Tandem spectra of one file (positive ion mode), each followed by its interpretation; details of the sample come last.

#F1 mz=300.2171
* 81.070=17.4 C6H9+
* 83.086=7.1 C6H11+
* 91.054=7.8 C7H7+
* 93.070=7.6 C7H9+
* 95.086=6.4 C7H11+
* 97.101=4.6 C7H13+
* 99.080=6.9
* 105.070=7.7 C8H9+
* 107.049=13.7
* 107.086=5.8 C8H11+
* 109.101=7.1 C8H13+
* 117.070=6.8 C9H9+
* 119.086=7.1 C9H11+
* 121.101=8.4
* 123.081=7.9
* 123.117=38.8 C9H15+
* 127.076=7.6
* 131.086=16.9 C10H11+
* 133.101=16.2
* 137.096=7.9 C9H13O+
* 145.101=6.1 C11H13+
* 147.117=5.2 C11H15+
* 151.112=5.7 C10H15O+
* 163.112=5.3 C11H15O+
* 165.091=7.9
* 169.123=6.8
* 179.107=4.2
* 187.133=32.1
* 193.122=4.2
* 201.164=8.0 C15H21+ loss of CH9NO4
* 211.148=4.5
* 219.175=26.9 C15H23O+ loss of CH7NO3
* 229.159=9.7 C16H21O+ loss of H9NO3
* 247.170=43.5 C16H23O2+ loss of 2 H2O + NH3
* 265.180=100.0 C16H25O3+ loss of H2O + NH3
* 283.191=90.4 C16H27O4+ loss of NH3
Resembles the [M+NH4]+ spectrum of Isolactarorufin (CC1(C)CC2C(C1)C(C)(O)C13CC1(COC3=O)C2O, m/z 284.1856); the precursor differs by +CH4. That gives C16H26O4 ([M+NH4]+). The link is tentative. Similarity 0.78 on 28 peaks. Retention time: 7.9 min.

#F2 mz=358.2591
* 81.070=11.3 C6H9+
* 89.060=8.5
* 93.070=7.5 C7H9+
* 95.049=7.9 C6H7O+
* 95.086=16.0 C7H11+
* 99.044=14.7 C5H7O2+
* 107.086=14.8 C8H11+
* 109.065=8.2 C7H9O+
* 109.101=16.8 C8H13+
* 121.101=6.9
* 123.081=7.7 C8H11O+
* 133.101=8.1
* 135.081=85.8 C9H11O+
* 135.117=7.8 C10H15+
* 145.050=100.0 C6H9O4+
* 147.117=7.2 C11H15+
* 151.112=46.1 C10H15O+
* 153.055=19.2 C8H9O3+
* 161.096=7.2 C11H13O+
* 179.107=22.4 C11H15O2+
* 207.138=29.1
* 223.133=17.3
* 235.169=7.4
* 241.143=15.2 C13H21O4+
* 249.185=7.6 C16H25O2+
* 259.206=11.0 C18H27O+ loss of CH9NO4
* 263.202=10.1
* 277.180=51.9 C17H25O3+ loss of C2H11NO2
* 287.201=16.4 C19H27O2+ loss of H9NO3
* 295.191=25.7 C17H27O4+ loss of C2H9NO
* 305.175=27.2
* 305.211=32.1 C19H29O3+ loss of 2 H2O + NH3
* 323.152=22.8
* 323.186=11.0
* 323.222=13.3 C19H31O4+ loss of H2O + NH3
* 358.259=7.8 C19H36NO5+ (precursor)
C19H36NO5+; most likely C19H32O5 as [M+NH4]+. No structure assigned. Retention time: 7.9 min.

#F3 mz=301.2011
* 81.070=72.5 C6H9+
* 83.086=14.6 C6H11+
* 91.054=12.0 C7H7+
* 93.070=17.9 C7H9+
* 95.086=72.1 C7H11+
* 97.101=12.6 C7H13+
* 107.086=16.8 C8H11+
* 109.101=52.5 C8H13+
* 119.086=22.5 C9H11+
* 121.101=36.3
* 123.080=14.2 C8H11O+
* 123.117=45.5 C9H15+
* 124.120=26.8
* 131.086=24.1 C10H11+
* 133.101=27.2
* 135.117=36.6 C10H15+
* 137.096=23.2 C9H13O+
* 145.101=21.4 C11H13+
* 149.096=11.9 C10H13O+
* 177.164=11.8 C13H21+
* 187.133=12.2 C10H19O3+
* 187.148=12.3 C14H19+
* 188.136=19.5
* 201.164=100.0 C15H21+
* 211.148=21.6 C16H19+ loss of H10O5
* 219.175=78.2 C15H23O+ loss of CH6O4
* 220.178=24.9
* 229.160=17.2 C16H21O+ loss of H8O4
* 237.185=94.5 C15H25O2+ loss of CH2O2 + H2O
* 241.180=13.7 C14H25O3+ loss of C2H4O2
* 247.169=38.8 C16H23O2+ loss of 3 H2O
* 248.173=26.9
* 265.181=36.6 C16H25O3+ loss of 2 H2O
* 266.183=66.2
* 283.191=18.7 C16H27O4+ loss of H2O
* 284.194=85.3
C16H29O5+; most likely C16H28O5 as [M+H]+. No structure assigned. Retention time: 7.9 min.

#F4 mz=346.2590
* 81.070=4.4 C6H9+
* 93.070=4.3 C7H9+
* 95.086=8.0 C7H11+
* 99.081=8.6 C6H11O+
* 107.085=4.1 C8H11+
* 109.101=5.2 C8H13+
* 119.086=4.8 C9H11+
* 121.101=4.8
* 123.080=3.5
* 133.101=5.5
* 137.096=9.8 C9H13O+
* 141.091=4.9 C8H13O2+
* 149.096=4.8 C10H13O+
* 151.112=3.9
* 153.055=4.4 C8H9O3+
* 155.106=4.0 C9H15O2+
* 163.112=3.8
* 165.091=5.7 C10H13O2+
* 167.107=3.6
* 185.117=8.5 C10H17O3+
* 191.107=4.4
* 195.102=9.4
* 209.117=12.3
* 213.112=3.6
* 233.154=6.6 C15H21O2+
* 237.148=4.2
* 241.107=7.9
* 247.169=4.3 C16H23O2+ loss of C2H13NO3
* 251.164=14.1 C15H23O3+ loss of C3H13NO2
* 265.180=100.0 C16H25O3+ loss of C2H11NO2
* 275.199=6.7
* 279.159=3.6
* 283.190=4.1 C16H27O4+ loss of C2H9NO
* 293.174=6.5
* 293.208=9.2
* 311.185=5.2
C18H36NO5+; most likely C18H32O5 as [M+NH4]+. No structure assigned. Retention time: 7.9 min.

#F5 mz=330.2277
* 79.054=1.8
* 81.070=4.0 C6H9+
* 85.065=1.9
* 93.070=2.5
* 95.049=5.0 C6H7O+
* 95.086=5.5 C7H11+
* 97.065=2.0
* 99.044=2.8
* 107.086=2.5
* 109.065=2.5
* 109.101=2.4
* 119.086=2.7
* 121.101=3.5
* 123.080=4.2 C8H11O+
* 131.086=3.0
* 133.101=2.5
* 135.081=2.0
* 135.117=2.6
* 137.096=2.2
* 147.117=3.0
* 153.091=2.6
* 159.117=4.9 C12H15+
* 175.148=2.3
* 199.148=4.5 C15H19+
* 213.164=1.9
* 217.159=4.0
* 231.174=3.4
* 235.170=20.0 C15H23O2+ loss of C2H9NO3
* 241.159=2.2
* 245.154=4.5 C16H21O2+ loss of CH11NO3
* 249.185=15.1 C16H25O2+ loss of CH7NO3
* 259.169=5.5 C17H23O2+ loss of H9NO3
* 263.164=11.3 C16H23O3+ loss of CH9NO2
* 277.180=100.0 C17H25O3+ loss of 2 H2O + NH3
* 295.191=32.1 C17H27O4+ loss of H2O + NH3
* 313.201=1.8
Ion formula C17H32NO5+; adduct and structure open. Retention time: 7.9 min.

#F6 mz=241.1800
* 79.055=5.5 C6H7+
* 81.070=20.9 C6H9+
* 85.029=7.8 C4H5O2+
* 85.065=8.6
* 91.054=5.1 C7H7+
* 93.070=23.0 C7H9+
* 95.049=13.9 C6H7O+
* 95.086=14.7 C7H11+
* 97.065=6.6 C6H9O+
* 99.044=5.1
* 99.081=9.6 C6H11O+
* 105.070=6.4 C8H9+
* 107.086=11.1 C8H11+
* 109.065=9.7 C7H9O+
* 109.101=10.3 C8H13+
* 111.080=4.9 C7H11O+
* 119.085=6.4 C9H11+
* 121.065=5.5
* 121.101=12.8
* 123.081=11.3 C8H11O+
* 125.096=4.1 C8H13O+
* 127.075=41.4
* 133.101=22.0
* 135.117=12.0 C10H15+
* 137.096=7.1
* 145.101=7.0 C11H13+ loss of C3H12O3
* 147.117=16.7 C11H15+ loss of C3H10O3
* 149.133=10.8 C11H17+ loss of C3H8O3
* 163.148=17.5 C12H19+ loss of C2H6O3
* 165.127=4.3 C11H17O+ loss of C3H8O2
* 181.159=4.9 C12H21O+ loss of C2H4O2
* 187.148=8.5 C14H19+ loss of 3 H2O
* 195.194=5.8
* 205.159=15.7 C14H21O+ loss of 2 H2O
* 209.118=3.9
* 223.169=100.0 C14H23O2+ loss of H2O
Level 3: related to FA 18:2;O, with -C4H8 (-56.0626 Da). Likely C14H24O3, observed as [M+H]+. The scaffold is a hypothesis. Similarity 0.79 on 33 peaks. Retention time: 7.9 min.

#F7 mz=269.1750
* 79.054=6.1 C6H7+
* 81.070=12.1 C6H9+
* 85.065=5.2
* 93.070=11.2 C7H9+
* 95.086=14.9 C7H11+
* 97.065=5.9 C6H9O+
* 105.070=8.0 C8H9+
* 107.086=7.8 C8H11+
* 109.101=8.2 C8H13+
* 111.044=16.7
* 111.081=6.0 C7H11O+
* 119.086=7.3 C9H11+
* 121.065=9.2 C8H9O+
* 121.101=8.7
* 123.081=10.5 C8H11O+
* 131.086=11.4 C10H11+
* 133.101=7.2
* 135.081=8.6 C9H11O+
* 135.117=5.0 C10H15+
* 137.096=18.4 C9H13O+
* 139.075=10.6
* 141.091=11.5
* 145.101=6.0 C11H13+
* 149.096=25.4 C10H13O+
* 153.091=8.2 C9H13O2+
* 163.148=6.5
* 173.133=8.3 C13H17+ loss of C2H8O4
* 187.148=16.0 C14H19+ loss of CH6O4
* 197.133=18.0 C15H17+ loss of H8O4
* 205.159=16.6
* 215.143=30.5 C15H19O+ loss of 3 H2O
* 223.169=23.3
* 233.154=100.0 C15H21O2+ loss of 2 H2O
* 251.164=84.0 C15H23O3+ loss of H2O
* 251.201=5.5
* 269.175=23.0 C15H25O4+ (precursor)
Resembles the [M+H-H2O]+ spectrum of FA 18:2;O3 (m/z 311.2217); the precursor differs by -C3H6. That gives C15H25O4+. The link is tentative. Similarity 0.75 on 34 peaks. Retention time: 8.0 min.

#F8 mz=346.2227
* 81.070=5.4 C6H9+
* 93.070=4.0 C7H9+
* 95.049=6.1 C6H7O+
* 95.086=5.1 C7H11+
* 97.065=4.2 C6H9O+
* 109.065=3.4
* 109.101=5.5 C8H13+
* 111.044=3.8
* 119.086=3.6
* 121.101=4.2
* 127.076=4.6 C7H11O2+
* 131.086=5.9 C10H11+
* 133.102=4.6
* 135.080=4.5 C9H11O+
* 135.117=3.9
* 149.060=7.1 C9H9O2+
* 149.096=5.6 C10H13O+
* 159.117=3.4
* 173.133=5.2 C13H17+
* 187.148=4.7 C14H19+
* 197.133=8.7 C15H17+
* 201.127=4.2 C14H17O+
* 215.143=9.1 C15H19O+
* 219.138=12.0 C14H19O2+
* 223.169=4.8 C14H23O2+
* 233.154=31.2 C15H21O2+
* 237.149=21.9 C14H21O3+
* 251.165=59.4 C15H23O3+ loss of C2H9NO3
* 261.149=100.0 C16H21O3+ loss of CH11NO3
* 265.180=5.4 C16H25O3+ loss of CH7NO3
* 269.175=11.7 C15H25O4+ loss of C2H7NO2
* 279.160=27.7 C16H23O4+ loss of CH9NO2
* 283.191=10.1 C16H27O4+ loss of CH5NO2
* 293.175=54.2 C17H25O4+ loss of 2 H2O + NH3
* 293.207=5.1
* 311.185=7.7 C17H27O5+ loss of H2O + NH3
Ion formula C17H32NO6+; adduct and structure open. Retention time: 8.0 min.

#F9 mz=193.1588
* 79.055=5.3 C6H7+
* 81.034=1.7 C5H5O+
* 81.070=16.1 C6H9+
* 83.049=1.6 C5H7O+
* 83.085=2.2 C6H11+
* 85.065=2.8 C5H9O+
* 91.054=9.1 C7H7+
* 93.070=14.7 C7H9+
* 95.049=5.6 C6H7O+ loss of C7H14
* 95.086=27.4 C7H11+ loss of C6H10O
* 97.065=6.5 C6H9O+ loss of C7H12
* 99.080=1.6
* 105.070=11.6 C8H9+ loss of C5H12O
* 107.049=4.5
* 107.086=12.9 C8H11+ loss of C5H10O
* 109.065=4.8 C7H9O+ loss of C6H12
* 109.101=14.2 C8H13+ loss of C5H8O
* 111.080=4.3 C7H11O+ loss of C6H10
* 119.086=24.5 C9H11+ loss of C4H10O
* 121.101=17.7
* 123.081=20.1 C8H11O+ loss of C5H10
* 123.117=2.2 C9H15+ loss of C4H6O
* 125.096=1.7 C8H13O+ loss of C5H8
* 133.101=26.0
* 135.117=19.1 C10H15+ loss of C3H6O
* 137.096=27.3 C9H13O+ loss of C4H8
* 141.091=1.5
* 147.117=21.9 C11H15+ loss of C2H6O
* 149.133=14.6 C11H17+ loss of C2H4O
* 151.112=7.7 C10H15O+ loss of C3H6
* 157.101=3.6
* 165.127=2.8 C11H17O+ loss of C2H4
* 175.112=8.4
* 175.148=72.2 C13H19+ loss of H2O
* 189.816=1.4
* 193.159=100.0 C13H21O+ (precursor)
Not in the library, but it fragments like b-Caryophyllene oxide (C=C1CCC2OC2(C)CCC2C1CC2(C)C) offset by -28.0313 = -C2H4. Ion C13H21O+, neutral C13H20O. The scaffold is a hypothesis. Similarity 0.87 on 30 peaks. Retention time: 8.1 min.

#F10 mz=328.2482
* 81.070=15.9 C6H9+
* 91.054=7.6 C7H7+
* 95.049=14.9 C6H7O+
* 95.086=45.3 C7H11+
* 97.065=6.6 C6H9O+
* 99.044=10.1 C5H7O2+
* 107.086=7.3 C8H11+
* 109.065=7.9 C7H9O+
* 109.101=9.0 C8H13+
* 113.060=30.7 C6H9O2+
* 119.085=13.0 C9H11+
* 121.101=10.3
* 123.081=12.5 C8H11O+
* 127.076=7.0 C7H11O2+
* 131.086=6.7 C10H11+
* 133.101=14.0
* 135.080=7.0 C9H11O+
* 137.096=8.6 C9H13O+
* 141.091=7.6 C8H13O2+
* 145.101=9.8 C11H13+
* 147.116=8.0 C11H15+
* 151.112=12.5 C10H15O+
* 161.133=10.9 C12H17+
* 165.128=8.3 C11H17O+
* 179.107=21.4 C11H15O2+
* 201.164=9.3 C15H21+
* 229.159=7.9 C16H21O+ loss of C2H13NO3
* 247.169=23.5 C16H23O2+ loss of C2H11NO2
* 257.190=9.8 C18H25O+ loss of H9NO3
* 265.180=100.0 C16H25O3+ loss of C2H9NO
* 275.201=44.8 C18H27O2+ loss of 2 H2O + NH3
* 283.191=16.1 C16H27O4+ loss of C2H7N
* 292.199=32.1
* 293.175=13.5
* 293.211=19.5 C18H29O3+ loss of H2O + NH3
* 328.249=22.6 C18H34NO4+ (precursor)
C18H34NO4+; most likely C18H30O4 as [M+NH4]+. No structure assigned. Retention time: 8.2 min.

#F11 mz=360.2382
* 81.070=3.9
* 91.055=2.3
* 93.070=2.7
* 95.049=4.2 C6H7O+
* 95.086=7.7 C7H11+
* 105.070=2.7
* 107.086=2.8
* 109.065=4.1 C7H9O+
* 109.101=3.7
* 111.044=3.2
* 111.081=2.5
* 119.086=4.0 C9H11+
* 121.101=4.4
* 131.085=3.4
* 133.101=3.9
* 139.076=3.1
* 141.091=3.8
* 145.101=2.6
* 147.117=2.5
* 149.133=2.4
* 161.133=3.0
* 165.092=2.1
* 187.148=2.4
* 211.149=2.1
* 229.160=2.7
* 242.212=3.1
* 247.170=17.7 C16H23O2+
* 251.201=7.0 C16H27O2+
* 261.185=9.1 C17H25O2+ loss of CH9NO4
* 265.180=15.4 C16H25O3+ loss of C2H9NO3
* 275.165=12.5 C17H23O3+ loss of CH11NO3
* 279.196=55.8 C17H27O3+ loss of CH7NO3
* 289.180=76.7 C18H25O3+ loss of H9NO3
* 293.174=2.4
* 307.191=100.0 C18H27O4+ loss of 2 H2O + NH3
* 325.201=5.2 C18H29O5+ loss of H2O + NH3
C18H34NO6+; most likely C18H30O6 as [M+NH4]+. No structure assigned. Retention time: 8.3 min.

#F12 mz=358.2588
* 81.070=3.1
* 93.070=4.4 C7H9+
* 95.049=8.6 C6H7O+
* 95.086=9.1 C7H11+
* 107.085=2.6
* 109.101=12.1 C8H13+
* 111.044=7.0 C6H7O2+
* 111.080=2.3
* 117.070=3.5
* 119.086=2.5
* 121.101=2.9
* 125.096=2.3
* 131.086=3.6
* 133.101=3.7
* 135.080=4.0 C9H11O+
* 135.117=2.4
* 137.096=2.6
* 145.101=2.9
* 147.117=3.3
* 149.096=3.2
* 151.112=2.2
* 155.107=2.3
* 163.112=3.2
* 173.117=2.2
* 193.122=2.6
* 207.138=4.0
* 223.133=6.0
* 227.128=2.1
* 245.190=2.0
* 259.206=3.0
* 269.190=2.6
* 277.180=5.4 C17H25O3+ loss of C2H11NO2
* 287.201=23.7 C19H27O2+ loss of H9NO3
* 295.191=7.8 C17H27O4+ loss of C2H9NO
* 305.211=100.0 C19H29O3+ loss of 2 H2O + NH3
* 323.221=6.7 C19H31O4+ loss of H2O + NH3
C19H36NO5+; most likely C19H32O5 as [M+NH4]+. No structure assigned. Retention time: 8.3 min.

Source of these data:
Source given for the study: Ocean Environmental Samples
Instrument: Q Exactive
Method: Q Exactive LC-MS
Project: 220420 PlumesBlooms EnvMetabOrbi
